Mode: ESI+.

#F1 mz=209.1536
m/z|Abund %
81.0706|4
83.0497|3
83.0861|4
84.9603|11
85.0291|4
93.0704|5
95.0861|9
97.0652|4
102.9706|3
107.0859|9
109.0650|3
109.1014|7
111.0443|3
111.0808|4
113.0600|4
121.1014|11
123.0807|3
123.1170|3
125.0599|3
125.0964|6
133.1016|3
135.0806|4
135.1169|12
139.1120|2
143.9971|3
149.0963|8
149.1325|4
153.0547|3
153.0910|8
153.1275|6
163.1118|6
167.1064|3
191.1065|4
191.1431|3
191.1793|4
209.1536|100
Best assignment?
The ion is C13H21O2+. Retention 571 s.
Fragment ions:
- 209.1536: C13H21O2+ precursor
- 191.1431: C13H19O+
- 167.1064: C10H15O2+
- 163.1118: C11H15O+
- 153.1275: C10H17O+
- 153.0910: C9H13O2+
- 149.1325: C11H17+
- 149.0963: C10H13O+
- 139.1120: C9H15O+
- 135.1169: C10H15+
- 125.0964: C8H13O+
- 125.0599: C7H9O2+
- 123.1170: C9H15+
- 113.0600: C6H9O2+
- 111.0808: C7H11O+
- 111.0443: C6H7O2+
- 109.1014: C8H13+
- 109.0650: C7H9O+
- 107.0859: C8H11+
- 97.0652: C6H9O+
- 95.0861: C7H11+
- 93.0704: C7H9+
- 85.0291: C4H5O2+
- 83.0861: C6H11+
- 83.0497: C5H7O+
- 81.0706: C6H9+

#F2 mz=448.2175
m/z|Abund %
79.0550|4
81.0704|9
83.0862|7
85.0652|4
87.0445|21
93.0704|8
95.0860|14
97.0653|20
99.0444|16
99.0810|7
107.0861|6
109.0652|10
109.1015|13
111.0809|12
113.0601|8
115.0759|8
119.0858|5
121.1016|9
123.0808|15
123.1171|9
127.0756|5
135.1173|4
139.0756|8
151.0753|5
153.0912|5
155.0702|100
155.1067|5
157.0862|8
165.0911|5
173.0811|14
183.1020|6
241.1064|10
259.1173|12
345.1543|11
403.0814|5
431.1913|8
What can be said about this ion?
C20H34NO10+ fits the precursor and fragments; [M+NH4]+ of C20H30O10. Structure not assigned. Retention 573 s.
Fragment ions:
- 431.1913: C20H31O10+
- 345.1543: C16H25O8+
- 183.1020: C10H15O3+
- 173.0811: C8H13O4+
- 165.0911: C10H13O2+
- 157.0862: C8H13O3+
- 155.1067: C9H15O2+
- 155.0702: C8H11O3+
- 153.0912: C9H13O2+
- 151.0753: C9H11O2+
- 139.0756: C8H11O2+
- 135.1173: C10H15+
- 127.0756: C7H11O2+
- 123.1171: C9H15+
- 119.0858: C9H11+
- 115.0759: C6H11O2+
- 113.0601: C6H9O2+
- 111.0809: C7H11O+
- 109.1015: C8H13+
- 109.0652: C7H9O+
- 107.0861: C8H11+
- 99.0810: C6H11O+
- 99.0444: C5H7O2+
- 97.0653: C6H9O+
- 95.0860: C7H11+
- 93.0704: C7H9+
- 87.0445: C4H7O2+
- 85.0652: C5H9O+
- 83.0862: C6H11+
- 81.0704: C6H9+
- 79.0550: C6H7+

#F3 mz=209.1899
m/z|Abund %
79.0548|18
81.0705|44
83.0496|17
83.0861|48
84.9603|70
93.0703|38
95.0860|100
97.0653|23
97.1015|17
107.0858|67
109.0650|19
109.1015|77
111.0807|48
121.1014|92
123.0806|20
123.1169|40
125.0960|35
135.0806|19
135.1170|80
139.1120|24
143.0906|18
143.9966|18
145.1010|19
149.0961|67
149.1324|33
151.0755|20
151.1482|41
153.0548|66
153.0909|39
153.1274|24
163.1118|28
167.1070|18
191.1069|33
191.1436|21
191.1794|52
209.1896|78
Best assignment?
The ion is C14H25O+. Retention 578 s.
Fragment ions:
- 209.1896: C14H25O+ precursor
- 191.1794: C14H23+
- 153.1274: C10H17O+
- 151.1482: C11H19+
- 149.1324: C11H17+
- 139.1120: C9H15O+
- 135.1170: C10H15+
- 125.0960: C8H13O+
- 123.1169: C9H15+
- 111.0807: C7H11O+
- 109.1015: C8H13+
- 109.0650: C7H9O+
- 107.0858: C8H11+
- 97.1015: C7H13+
- 97.0653: C6H9O+
- 95.0860: C7H11+
- 93.0703: C7H9+
- 83.0861: C6H11+
- 83.0496: C5H7O+
- 81.0705: C6H9+
- 79.0548: C6H7+

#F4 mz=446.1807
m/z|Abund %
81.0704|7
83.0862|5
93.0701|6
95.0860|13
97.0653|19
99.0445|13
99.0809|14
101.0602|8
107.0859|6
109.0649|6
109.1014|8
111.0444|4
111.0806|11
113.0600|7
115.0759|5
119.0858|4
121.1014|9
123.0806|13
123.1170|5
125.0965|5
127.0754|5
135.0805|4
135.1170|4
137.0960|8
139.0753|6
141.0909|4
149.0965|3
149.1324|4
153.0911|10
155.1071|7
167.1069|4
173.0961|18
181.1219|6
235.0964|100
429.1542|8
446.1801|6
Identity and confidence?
Tentative composition C23H28NO8+. Retention 581 s.
Fragment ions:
- 446.1801: C23H28NO8+ precursor
- 429.1542: C23H25O8+
- 235.0964: C13H15O4+
- 181.1219: C11H17O2+
- 173.0961: C12H13O+
- 155.1071: C9H15O2+
- 153.0911: C9H13O2+
- 139.0753: C8H11O2+
- 127.0754: C7H11O2+
- 125.0965: C8H13O+
- 123.1170: C9H15+
- 119.0858: C9H11+
- 115.0759: C6H11O2+
- 113.0600: C6H9O2+
- 111.0806: C7H11O+
- 111.0444: C6H7O2+
- 109.1014: C8H13+
- 109.0649: C7H9O+
- 107.0859: C8H11+
- 101.0602: C5H9O2+
- 99.0809: C6H11O+
- 99.0445: C5H7O2+
- 97.0653: C6H9O+
- 95.0860: C7H11+
- 93.0701: C7H9+
- 83.0862: C6H11+
- 81.0704: C6H9+

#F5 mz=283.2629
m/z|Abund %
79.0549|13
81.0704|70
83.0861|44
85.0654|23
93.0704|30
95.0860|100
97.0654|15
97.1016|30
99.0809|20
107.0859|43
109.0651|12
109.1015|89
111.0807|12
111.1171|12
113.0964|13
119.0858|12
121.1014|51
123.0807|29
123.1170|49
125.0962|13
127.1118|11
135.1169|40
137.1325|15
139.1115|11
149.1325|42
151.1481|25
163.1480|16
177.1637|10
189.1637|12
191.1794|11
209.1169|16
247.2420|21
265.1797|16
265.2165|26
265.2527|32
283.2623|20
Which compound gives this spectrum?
Level 3: C18H34O2 | [M+H]+ | FA 18:1 or isomer. Double-bond position and branching are not determined. Belongs to fatty acid. Retention 583 s.
Fragment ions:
- 283.2623: C18H35O2+ precursor
- 265.2527: C18H33O+
- 247.2420: C18H31+
- 151.1481: C11H19+
- 149.1325: C11H17+
- 139.1115: C9H15O+
- 137.1325: C10H17+
- 135.1169: C10H15+
- 125.0962: C8H13O+
- 123.1170: C9H15+
- 119.0858: C9H11+
- 113.0964: C7H13O+
- 111.1171: C8H15+
- 111.0807: C7H11O+
- 109.1015: C8H13+
- 107.0859: C8H11+
- 99.0809: C6H11O+
- 97.1016: C7H13+
- 97.0654: C6H9O+
- 95.0860: C7H11+
- 93.0704: C7H9+
- 85.0654: C5H9O+
- 83.0861: C6H11+
- 81.0704: C6H9+
- 79.0549: C6H7+

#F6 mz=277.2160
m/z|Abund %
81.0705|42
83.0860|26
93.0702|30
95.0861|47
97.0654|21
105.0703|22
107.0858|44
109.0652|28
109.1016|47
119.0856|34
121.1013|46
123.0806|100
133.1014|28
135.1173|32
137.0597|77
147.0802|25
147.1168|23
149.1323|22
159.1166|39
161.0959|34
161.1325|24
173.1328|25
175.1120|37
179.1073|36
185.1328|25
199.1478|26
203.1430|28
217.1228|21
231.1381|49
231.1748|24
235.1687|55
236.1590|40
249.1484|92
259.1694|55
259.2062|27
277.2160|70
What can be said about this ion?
The ion is C18H29O2+. Retention 584 s.
Fragment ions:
- 277.2160: C18H29O2+ precursor
- 259.2062: C18H27O+
- 231.1748: C16H23O+
- 203.1430: C14H19O+
- 199.1478: C15H19+
- 179.1073: C11H15O2+
- 175.1120: C12H15O+
- 173.1328: C13H17+
- 161.1325: C12H17+
- 161.0959: C11H13O+
- 159.1166: C12H15+
- 149.1323: C11H17+
- 147.1168: C11H15+
- 147.0802: C10H11O+
- 137.0597: C8H9O2+
- 135.1173: C10H15+
- 119.0856: C9H11+
- 109.1016: C8H13+
- 109.0652: C7H9O+
- 107.0858: C8H11+
- 105.0703: C8H9+
- 97.0654: C6H9O+
- 95.0861: C7H11+
- 93.0702: C7H9+
- 83.0860: C6H11+
- 81.0705: C6H9+

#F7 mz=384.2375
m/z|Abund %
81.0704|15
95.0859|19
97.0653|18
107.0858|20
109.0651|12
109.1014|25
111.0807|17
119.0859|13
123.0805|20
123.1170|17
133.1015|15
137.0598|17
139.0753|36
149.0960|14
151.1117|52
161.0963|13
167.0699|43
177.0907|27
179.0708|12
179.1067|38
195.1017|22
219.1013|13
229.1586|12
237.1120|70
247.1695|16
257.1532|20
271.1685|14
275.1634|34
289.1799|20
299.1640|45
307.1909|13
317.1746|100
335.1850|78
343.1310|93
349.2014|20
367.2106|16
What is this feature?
Likely formula C20H30O6 ([M+NH4]+, ion C20H34NO6+). Retention 585 s.
Fragment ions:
- 349.2014: C20H29O5+
- 335.1850: C19H27O5+
- 317.1746: C19H25O4+
- 307.1909: C18H27O4+
- 299.1640: C19H23O3+
- 289.1799: C18H25O3+
- 247.1695: C16H23O2+
- 237.1120: C13H17O4+
- 195.1017: C11H15O3+
- 179.1067: C11H15O2+
- 179.0708: C10H11O3+
- 177.0907: C11H13O2+
- 167.0699: C9H11O3+
- 161.0963: C11H13O+
- 151.1117: C10H15O+
- 149.0960: C10H13O+
- 139.0753: C8H11O2+
- 137.0598: C8H9O2+
- 123.1170: C9H15+
- 119.0859: C9H11+
- 111.0807: C7H11O+
- 109.1014: C8H13+
- 109.0651: C7H9O+
- 107.0858: C8H11+
- 97.0653: C6H9O+
- 95.0859: C7H11+
- 81.0704: C6H9+

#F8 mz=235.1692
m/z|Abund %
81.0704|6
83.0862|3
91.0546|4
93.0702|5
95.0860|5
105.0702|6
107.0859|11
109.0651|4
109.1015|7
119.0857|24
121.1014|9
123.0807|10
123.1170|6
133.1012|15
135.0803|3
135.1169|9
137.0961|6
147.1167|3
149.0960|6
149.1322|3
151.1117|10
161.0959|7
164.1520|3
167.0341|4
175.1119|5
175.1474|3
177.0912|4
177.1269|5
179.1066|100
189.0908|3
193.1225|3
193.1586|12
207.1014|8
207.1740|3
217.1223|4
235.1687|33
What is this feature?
The ion is C15H23O2+. Possibly an in-source product of F6. Retention 586 s.
Fragment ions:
- 235.1687: C15H23O2+ precursor
- 193.1586: C13H21O+
- 179.1066: C11H15O2+
- 175.1119: C12H15O+
- 161.0959: C11H13O+
- 151.1117: C10H15O+
- 149.0960: C10H13O+
- 135.1169: C10H15+
- 123.1170: C9H15+
- 119.0857: C9H11+
- 109.1015: C8H13+
- 107.0859: C8H11+
- 105.0702: C8H9+
- 95.0860: C7H11+
- 93.0702: C7H9+
- 81.0704: C6H9+

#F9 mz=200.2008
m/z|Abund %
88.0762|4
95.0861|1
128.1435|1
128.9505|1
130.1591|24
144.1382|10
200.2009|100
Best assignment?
Likely formula C12H25NO ([M+H]+, ion C12H26NO+). Retention 589 s.
Fragment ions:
- 200.2009: C12H26NO+ precursor
- 144.1382: C8H18NO+
- 130.1591: C8H20N+
- 88.0762: C4H10NO+
Ranked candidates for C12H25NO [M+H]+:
- N,N-dibutylbutanamide, CCCCN(CCCC)C(=O)CCC: 0.28
- N,N-dibutyl-2-methylpropanamide, CCCCN(CCCC)C(=O)C(C)C: 0.14
- other: 0.58

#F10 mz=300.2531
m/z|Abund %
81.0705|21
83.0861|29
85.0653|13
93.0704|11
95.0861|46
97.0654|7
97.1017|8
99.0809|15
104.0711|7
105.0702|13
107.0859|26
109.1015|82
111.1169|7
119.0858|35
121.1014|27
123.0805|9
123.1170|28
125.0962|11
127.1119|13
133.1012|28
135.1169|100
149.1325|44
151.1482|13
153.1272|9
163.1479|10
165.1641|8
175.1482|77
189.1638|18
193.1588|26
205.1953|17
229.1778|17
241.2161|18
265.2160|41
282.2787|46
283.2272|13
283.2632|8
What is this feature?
The ion is C17H34NO3+. Retention 591 s.
Fragment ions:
- 283.2272: C17H31O3+
- 265.2160: C17H29O2+
- 241.2161: C15H29O2+
- 205.1953: C15H25+
- 189.1638: C14H21+
- 165.1641: C12H21+
- 163.1479: C12H19+
- 153.1272: C10H17O+
- 151.1482: C11H19+
- 149.1325: C11H17+
- 135.1169: C10H15+
- 127.1119: C8H15O+
- 125.0962: C8H13O+
- 123.1170: C9H15+
- 119.0858: C9H11+
- 111.1169: C8H15+
- 109.1015: C8H13+
- 107.0859: C8H11+
- 105.0702: C8H9+
- 104.0711: C4H10NO2+
- 99.0809: C6H11O+
- 97.1017: C7H13+
- 97.0654: C6H9O+
- 95.0861: C7H11+
- 93.0704: C7H9+
- 85.0653: C5H9O+
- 83.0861: C6H11+
- 81.0705: C6H9+

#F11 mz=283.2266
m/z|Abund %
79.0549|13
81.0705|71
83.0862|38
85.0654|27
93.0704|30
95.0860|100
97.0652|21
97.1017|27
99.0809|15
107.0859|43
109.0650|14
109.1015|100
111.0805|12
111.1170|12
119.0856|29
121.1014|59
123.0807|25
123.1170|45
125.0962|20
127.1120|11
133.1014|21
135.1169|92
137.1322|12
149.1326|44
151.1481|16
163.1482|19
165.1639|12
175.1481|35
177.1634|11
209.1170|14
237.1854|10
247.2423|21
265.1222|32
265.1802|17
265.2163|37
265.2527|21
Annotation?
The ion is C17H31O3+. Retention 591 s.
Fragment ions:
- 265.2163: C17H29O2+
- 237.1854: C15H25O2+
- 177.1634: C13H21+
- 165.1639: C12H21+
- 163.1482: C12H19+
- 151.1481: C11H19+
- 149.1326: C11H17+
- 137.1322: C10H17+
- 135.1169: C10H15+
- 127.1120: C8H15O+
- 125.0962: C8H13O+
- 123.1170: C9H15+
- 119.0856: C9H11+
- 111.1170: C8H15+
- 111.0805: C7H11O+
- 109.1015: C8H13+
- 109.0650: C7H9O+
- 107.0859: C8H11+
- 99.0809: C6H11O+
- 97.1017: C7H13+
- 97.0652: C6H9O+
- 95.0860: C7H11+
- 93.0704: C7H9+
- 85.0654: C5H9O+
- 83.0862: C6H11+
- 81.0705: C6H9+
- 79.0549: C6H7+

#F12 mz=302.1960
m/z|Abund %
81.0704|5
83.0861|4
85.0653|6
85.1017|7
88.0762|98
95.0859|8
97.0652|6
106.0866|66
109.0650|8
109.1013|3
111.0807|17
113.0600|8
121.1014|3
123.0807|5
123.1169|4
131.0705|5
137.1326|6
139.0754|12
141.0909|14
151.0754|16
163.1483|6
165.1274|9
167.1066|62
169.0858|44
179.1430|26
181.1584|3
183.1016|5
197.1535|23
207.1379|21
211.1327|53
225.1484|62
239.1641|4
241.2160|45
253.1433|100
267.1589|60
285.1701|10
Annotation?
The ion is C15H28NO5+. Retention 592 s.
Fragment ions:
- 285.1701: C15H25O5+
- 267.1589: C15H23O4+
- 253.1433: C14H21O4+
- 239.1641: C14H23O3+
- 225.1484: C13H21O3+
- 211.1327: C12H19O3+
- 207.1379: C13H19O2+
- 197.1535: C12H21O2+
- 183.1016: C10H15O3+
- 179.1430: C12H19O+
- 169.0858: C9H13O3+
- 167.1066: C10H15O2+
- 165.1274: C11H17O+
- 163.1483: C12H19+
- 151.0754: C9H11O2+
- 141.0909: C8H13O2+
- 139.0754: C8H11O2+
- 137.1326: C10H17+
- 131.0705: C6H11O3+
- 113.0600: C6H9O2+
- 111.0807: C7H11O+
- 109.0650: C7H9O+
- 97.0652: C6H9O+
- 95.0859: C7H11+
- 85.1017: C6H13+
- 85.0653: C5H9O+
- 81.0704: C6H9+

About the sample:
Mass spectrometer: Q Exactive
Method: IODA acquisition, positive mode
Run type: blank
Dataset: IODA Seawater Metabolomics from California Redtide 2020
